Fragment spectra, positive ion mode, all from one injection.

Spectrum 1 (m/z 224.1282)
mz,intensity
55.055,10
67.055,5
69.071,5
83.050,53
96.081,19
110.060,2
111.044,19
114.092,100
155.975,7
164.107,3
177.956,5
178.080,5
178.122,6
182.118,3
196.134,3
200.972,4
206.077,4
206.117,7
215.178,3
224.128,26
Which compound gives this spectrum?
The ion is C12H18NO3+. (p = 1.00). Elutes at 3.5 min.
Annotated peaks: 55.055 C4H7+; 67.055 C5H7+; 69.071 C5H9+; 83.050 C5H7O+; 96.081 C6H10N+; 111.044 C6H7O2+; 114.092 C6H12NO+; 224.128 precursor

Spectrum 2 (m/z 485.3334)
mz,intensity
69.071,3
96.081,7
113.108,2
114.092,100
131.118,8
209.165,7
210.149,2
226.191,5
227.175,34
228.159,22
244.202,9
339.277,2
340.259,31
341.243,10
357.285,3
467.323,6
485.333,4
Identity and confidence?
C24H45N4O6+; most likely C24H44N4O6 as [M+H]+. No structure assigned. Class: Carboxylic acids and derivatives. (p = 0.92). Elutes at 3.7 min.
Annotated peaks: 96.081 C6H10N+; 114.092 C6H12NO+; 131.118 C6H15N2O+; 209.165 C12H21N2O+; 226.191 C12H24N3O+; 227.175 C12H23N2O2+; 228.159 C12H22NO3+; 244.202 C12H26N3O2+; 485.333 precursor

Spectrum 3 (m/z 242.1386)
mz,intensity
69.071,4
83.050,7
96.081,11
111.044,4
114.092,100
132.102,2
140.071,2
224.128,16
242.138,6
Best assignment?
The ion is C12H20NO4+. (p = 1.00). Elutes at 3.4 min.
Annotated peaks: 83.050 C5H7O+; 96.081 C6H10N+; 111.044 C6H7O2+; 114.092 C6H12NO+; 224.128 C12H18NO3+; 242.138 precursor
Candidates, with the chance of each: 6-(5-carboxypentylamino)-6-oxohexanoic acid, O=C(O)CCCCCNC(=O)CCCCC(=O)O as [M+H-H2O]+: 0.22; 6-(2,7-dioxoazepan-1-yl)hexanoic acid, O=C(O)CCCCCN1C(=O)CCCCC1=O as [M+H]+: 0.05; something else: 0.73

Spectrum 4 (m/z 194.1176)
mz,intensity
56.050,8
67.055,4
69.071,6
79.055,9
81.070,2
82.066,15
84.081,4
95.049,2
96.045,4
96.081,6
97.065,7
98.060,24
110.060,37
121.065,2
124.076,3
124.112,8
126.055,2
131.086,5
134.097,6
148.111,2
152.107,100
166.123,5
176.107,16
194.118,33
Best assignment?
The ion is C11H16NO2+. (p = 1.00). Elutes at 3.4 min.
Annotated peaks: 56.050 C3H6N+; 67.055 C5H7+; 69.071 C5H9+; 79.055 C6H7+; 82.066 C5H8N+; 96.045 C5H6NO+; 96.081 C6H10N+; 97.065 C6H9O+; 98.060 C5H8NO+; 110.060 C6H8NO+; 124.112 C8H14N+; 131.086 C10H11+; 134.097 C9H12N+; 152.107 C9H14NO+; 166.123 C10H16NO+; 176.107 C11H14NO+; 194.118 precursor

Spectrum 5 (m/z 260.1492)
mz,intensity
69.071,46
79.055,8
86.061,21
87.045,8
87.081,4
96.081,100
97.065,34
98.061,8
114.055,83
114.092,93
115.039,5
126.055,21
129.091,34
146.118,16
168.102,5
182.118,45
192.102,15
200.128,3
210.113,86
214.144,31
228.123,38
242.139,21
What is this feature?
C12H22NO5+; most likely C12H21NO5 as [M+H]+. No structure assigned. Class: Fatty Acyls. (p = 1.00). Elutes at 3.8 min.
Annotated peaks: 69.071 C5H9+; 79.055 C6H7+; 86.061 C4H8NO+; 87.045 C4H7O2+; 96.081 C6H10N+; 97.065 C6H9O+; 98.061 C5H8NO+; 114.055 C5H8NO2+; 114.092 C6H12NO+; 115.039 C5H7O3+; 126.055 C6H8NO2+; 129.091 C7H13O2+; 146.118 C7H16NO2+; 168.102 C9H14NO2+; 182.118 C10H16NO2+; 192.102 C11H14NO2+; 210.113 C11H16NO3+; 214.144 C11H20NO3+; 228.123 C11H18NO4+; 242.139 C12H20NO4+
Candidates for C12H21NO5 [M+H]+, with the chance of each: COC(=O)CCCCCNC(=O)CCCC(=O)O (in silico): 0.15; 6-(5-carboxypentylamino)-6-oxohexanoic acid, O=C(O)CCCCCNC(=O)CCCCC(=O)O: 0.05; something else: 0.80

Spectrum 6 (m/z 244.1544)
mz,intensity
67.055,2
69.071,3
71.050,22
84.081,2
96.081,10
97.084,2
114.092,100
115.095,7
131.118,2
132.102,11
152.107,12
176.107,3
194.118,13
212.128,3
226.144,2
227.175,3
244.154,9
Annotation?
The ion is C12H22NO4+. Class: Fatty Acyls. (p = 1.00). Elutes at 3.7 min.
Annotated peaks: 71.050 C4H7O+; 96.081 C6H10N+; 114.092 C6H12NO+; 132.102 C6H14NO2+; 152.107 C9H14NO+; 194.118 C11H16NO2+; 244.154 precursor

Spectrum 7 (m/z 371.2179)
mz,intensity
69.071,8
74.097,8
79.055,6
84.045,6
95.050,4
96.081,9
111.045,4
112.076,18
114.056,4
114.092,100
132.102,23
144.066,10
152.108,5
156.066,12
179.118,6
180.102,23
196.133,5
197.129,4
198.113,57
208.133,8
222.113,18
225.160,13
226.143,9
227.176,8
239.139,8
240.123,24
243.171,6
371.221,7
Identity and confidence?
C18H31N2O6+; most likely C18H30N2O6 as [M+H]+. No structure assigned. (p = 0.83). Elutes at 3.7 min.
Annotated peaks: 69.071 C5H9+; 74.097 C4H12N+; 79.055 C6H7+; 84.045 C4H6NO+; 96.081 C6H10N+; 111.045 C6H7O2+; 112.076 C6H10NO+; 114.092 C6H12NO+; 132.102 C6H14NO2+; 144.066 C6H10NO3+; 152.108 C9H14NO+; 156.066 C7H10NO3+; 179.118 C10H15N2O+; 180.102 C10H14NO2+; 196.133 C11H18NO2+; 198.113 C10H16NO3+; 208.133 C12H18NO2+; 222.113 C12H16NO3+; 225.160 C12H21N2O2+; 227.176 C12H23N2O2+; 239.139 C12H19N2O3+; 240.123 C12H18NO4+; 243.171 C12H23N2O3+; 371.221 precursor

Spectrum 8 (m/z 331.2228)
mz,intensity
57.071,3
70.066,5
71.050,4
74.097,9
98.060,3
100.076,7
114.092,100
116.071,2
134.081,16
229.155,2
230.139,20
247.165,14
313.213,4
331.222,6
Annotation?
C16H31N2O5+; most likely C16H30N2O5 as [M+H]+. No structure assigned. (p = 0.93). Elutes at 3.7 min.
Annotated peaks: 70.066 C4H8N+; 71.050 C4H7O+; 74.097 C4H12N+; 100.076 C5H10NO+; 114.092 C6H12NO+; 134.081 C5H12NO3+; 230.139 C11H20NO4+; 247.165 C11H23N2O4+; 331.222 precursor

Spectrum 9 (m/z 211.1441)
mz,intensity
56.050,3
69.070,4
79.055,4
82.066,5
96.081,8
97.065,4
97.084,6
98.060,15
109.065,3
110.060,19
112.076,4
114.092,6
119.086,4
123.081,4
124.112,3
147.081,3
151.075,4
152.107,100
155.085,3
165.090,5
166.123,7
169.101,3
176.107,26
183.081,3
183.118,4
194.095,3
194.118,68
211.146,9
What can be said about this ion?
The ion is C11H19N2O2+. (p = 1.00). Elutes at 3.4 min.
Annotated peaks: 69.070 C5H9+; 79.055 C6H7+; 82.066 C5H8N+; 96.081 C6H10N+; 98.060 C5H8NO+; 110.060 C6H8NO+; 114.092 C6H12NO+; 119.086 C9H11+; 152.107 C9H14NO+; 166.123 C10H16NO+; 176.107 C11H14NO+; 194.118 C11H16NO2+; 211.146 precursor

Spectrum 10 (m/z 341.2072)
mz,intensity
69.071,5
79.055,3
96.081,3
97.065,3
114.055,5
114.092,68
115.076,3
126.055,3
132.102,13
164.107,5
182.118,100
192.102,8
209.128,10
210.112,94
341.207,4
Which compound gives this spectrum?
C17H29N2O5+; most likely C17H28N2O5 as [M+H]+. No structure assigned. (p = 0.91). Elutes at 3.7 min.
Annotated peaks: 69.071 C5H9+; 114.055 C5H8NO2+; 114.092 C6H12NO+; 132.102 C6H14NO2+; 164.107 C10H14NO+; 182.118 C10H16NO2+; 192.102 C11H14NO2+; 209.128 C11H17N2O2+; 210.112 C11H16NO3+; 341.207 precursor

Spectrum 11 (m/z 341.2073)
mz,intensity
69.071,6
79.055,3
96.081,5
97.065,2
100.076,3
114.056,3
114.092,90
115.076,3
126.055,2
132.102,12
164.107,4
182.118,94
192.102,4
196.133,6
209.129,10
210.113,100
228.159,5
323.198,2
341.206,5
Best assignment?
C17H29N2O5+; most likely C17H28N2O5 as [M+H]+. No structure assigned. (p = 0.91). Elutes at 3.6 min.
Annotated peaks: 69.071 C5H9+; 96.081 C6H10N+; 114.092 C6H12NO+; 132.102 C6H14NO2+; 182.118 C10H16NO2+; 192.102 C11H14NO2+; 196.133 C11H18NO2+; 209.129 C11H17N2O2+; 210.113 C11H16NO3+; 341.206 precursor

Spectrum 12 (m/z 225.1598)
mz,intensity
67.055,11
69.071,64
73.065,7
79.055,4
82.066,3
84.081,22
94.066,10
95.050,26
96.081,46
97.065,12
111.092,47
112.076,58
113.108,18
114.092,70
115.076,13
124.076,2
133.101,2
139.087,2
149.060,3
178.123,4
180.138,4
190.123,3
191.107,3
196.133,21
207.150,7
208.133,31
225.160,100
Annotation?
The ion is C12H21N2O2+. May be an in-source fragment. (p = 0.98). Elutes at 3.6 min.
Annotated peaks: 67.055 C5H7+; 69.071 C5H9+; 73.065 C4H9O+; 79.055 C6H7+; 84.081 C5H10N+; 94.066 C6H8N+; 95.050 C6H7O+; 96.081 C6H10N+; 97.065 C6H9O+; 111.092 C6H11N2+; 112.076 C6H10NO+; 113.108 C6H13N2+; 114.092 C6H12NO+; 115.076 C6H11O2+; 178.123 C11H16NO+; 180.138 C11H18NO+; 190.123 C12H16NO+; 196.133 C11H18NO2+; 207.150 C12H19N2O+; 208.133 C12H18NO2+; 225.160 precursor

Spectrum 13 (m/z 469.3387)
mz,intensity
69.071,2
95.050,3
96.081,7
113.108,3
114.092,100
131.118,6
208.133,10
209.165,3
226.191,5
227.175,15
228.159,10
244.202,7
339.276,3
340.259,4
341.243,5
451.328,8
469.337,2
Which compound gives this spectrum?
C24H45N4O5+; most likely C24H44N4O5 as [M+H]+. No structure assigned. Class: Fatty Acyls. (p = 0.94). Elutes at 3.7 min.
Annotated peaks: 96.081 C6H10N+; 114.092 C6H12NO+; 131.118 C6H15N2O+; 208.133 C12H18NO2+; 226.191 C12H24N3O+; 227.175 C12H23N2O2+; 228.159 C12H22NO3+; 244.202 C12H26N3O2+; 469.337 precursor
Candidates for C24H44N4O5 [M+H]+, with the chance of each: CC(=O)CCCC(=O)NCCCCCC(=O)NCCCCCC(=O)NCCCCCC(N)=O (in silico): 0.12; something else: 0.88

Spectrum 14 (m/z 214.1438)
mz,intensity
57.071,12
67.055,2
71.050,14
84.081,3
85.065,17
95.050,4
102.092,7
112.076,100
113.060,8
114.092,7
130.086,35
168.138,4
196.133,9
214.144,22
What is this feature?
The ion is C11H20NO3+. May be an in-source fragment. (p = 1.00). Elutes at 3.7 min.
Annotated peaks: 57.071 C4H9+; 71.050 C4H7O+; 85.065 C5H9O+; 102.092 C5H12NO+; 112.076 C6H10NO+; 113.060 C6H9O2+; 114.092 C6H12NO+; 130.086 C6H12NO2+; 196.133 C11H18NO2+; 214.144 precursor

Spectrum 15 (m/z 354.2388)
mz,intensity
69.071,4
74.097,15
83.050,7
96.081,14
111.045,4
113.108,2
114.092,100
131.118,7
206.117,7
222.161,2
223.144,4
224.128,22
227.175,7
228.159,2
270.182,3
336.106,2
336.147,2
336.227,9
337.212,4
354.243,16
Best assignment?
The ion is C18H32N3O4+. (p = 0.99). Elutes at 3.5 min.
Annotated peaks: 74.097 C4H12N+; 83.050 C5H7O+; 96.081 C6H10N+; 111.045 C6H7O2+; 114.092 C6H12NO+; 131.118 C6H15N2O+; 206.117 C12H16NO2+; 223.144 C12H19N2O2+; 224.128 C12H18NO3+; 227.175 C12H23N2O2+; 354.243 precursor

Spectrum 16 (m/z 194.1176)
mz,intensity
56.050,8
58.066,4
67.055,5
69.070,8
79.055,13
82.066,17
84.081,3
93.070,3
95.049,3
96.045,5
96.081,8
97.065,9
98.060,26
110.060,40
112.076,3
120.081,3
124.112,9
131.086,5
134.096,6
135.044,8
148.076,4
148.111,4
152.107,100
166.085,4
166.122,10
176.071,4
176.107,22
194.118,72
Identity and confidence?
The ion is C11H16NO2+. (p = 1.00). Elutes at 3.5 min.
Annotated peaks: 56.050 C3H6N+; 58.066 C3H8N+; 67.055 C5H7+; 69.070 C5H9+; 79.055 C6H7+; 82.066 C5H8N+; 96.045 C5H6NO+; 96.081 C6H10N+; 97.065 C6H9O+; 98.060 C5H8NO+; 110.060 C6H8NO+; 124.112 C8H14N+; 131.086 C10H11+; 134.096 C9H12N+; 135.044 C8H7O2+; 148.076 C9H10NO+; 152.107 C9H14NO+; 176.107 C11H14NO+; 194.118 precursor

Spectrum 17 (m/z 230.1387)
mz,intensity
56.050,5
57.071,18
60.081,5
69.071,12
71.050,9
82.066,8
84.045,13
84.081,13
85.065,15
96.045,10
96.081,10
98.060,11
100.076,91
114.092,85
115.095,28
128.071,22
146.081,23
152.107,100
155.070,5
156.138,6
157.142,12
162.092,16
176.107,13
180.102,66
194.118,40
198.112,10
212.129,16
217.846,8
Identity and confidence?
C11H20NO4+; most likely C11H19NO4 as [M+H]+. No structure assigned. (p = 0.89). Elutes at 3.4 min.
Annotated peaks: 56.050 C3H6N+; 57.071 C4H9+; 60.081 C3H10N+; 69.071 C5H9+; 71.050 C4H7O+; 82.066 C5H8N+; 84.045 C4H6NO+; 84.081 C5H10N+; 85.065 C5H9O+; 96.045 C5H6NO+; 96.081 C6H10N+; 98.060 C5H8NO+; 100.076 C5H10NO+; 114.092 C6H12NO+; 128.071 C6H10NO2+; 146.081 C6H12NO3+; 152.107 C9H14NO+; 155.070 C8H11O3+; 156.138 C9H18NO+; 162.092 C10H12NO+; 176.107 C11H14NO+; 180.102 C10H14NO2+; 194.118 C11H16NO2+; 198.112 C10H16NO3+; 212.129 C11H18NO3+

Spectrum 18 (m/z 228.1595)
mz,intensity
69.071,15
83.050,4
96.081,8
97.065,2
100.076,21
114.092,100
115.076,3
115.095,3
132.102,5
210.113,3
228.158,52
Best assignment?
No confident match or formula. Elutes at 3.7 min.

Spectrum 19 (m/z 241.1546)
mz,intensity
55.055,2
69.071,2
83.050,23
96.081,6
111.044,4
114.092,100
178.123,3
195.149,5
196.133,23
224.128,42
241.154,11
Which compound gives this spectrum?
The ion is C12H21N2O3+. (p = 1.00). Elutes at 3.4 min.
Annotated peaks: 83.050 C5H7O+; 96.081 C6H10N+; 111.044 C6H7O2+; 114.092 C6H12NO+; 195.149 C11H19N2O+; 196.133 C11H18NO2+; 224.128 C12H18NO3+; 241.154 precursor
Candidates for C12H20N2O3 [M+H]+, with the chance of each: O=C1CCCCC(=O)NC(=O)CCCCCN1 (in silico): 0.13; something else: 0.87

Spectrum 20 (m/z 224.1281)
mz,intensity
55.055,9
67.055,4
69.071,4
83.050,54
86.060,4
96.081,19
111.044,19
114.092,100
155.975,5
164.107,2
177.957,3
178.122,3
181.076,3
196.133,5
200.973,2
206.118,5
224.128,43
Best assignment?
The ion is C12H18NO3+. (p = 1.00). Elutes at 3.4 min.
Annotated peaks: 55.055 C4H7+; 69.071 C5H9+; 83.050 C5H7O+; 86.060 C4H8NO+; 96.081 C6H10N+; 111.044 C6H7O2+; 114.092 C6H12NO+; 196.133 C11H18NO2+; 206.118 C12H16NO2+; 224.128 precursor

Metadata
Source given for the study: environmental samples
Mass spectrometer: Q Exactive
Study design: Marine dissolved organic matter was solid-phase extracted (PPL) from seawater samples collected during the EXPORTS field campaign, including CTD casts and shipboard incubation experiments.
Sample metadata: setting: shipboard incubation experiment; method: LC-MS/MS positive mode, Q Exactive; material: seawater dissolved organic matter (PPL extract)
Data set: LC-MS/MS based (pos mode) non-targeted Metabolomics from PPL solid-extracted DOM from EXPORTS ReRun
Keywords: dom, EXPORTS, Marine Metabolomics
Repository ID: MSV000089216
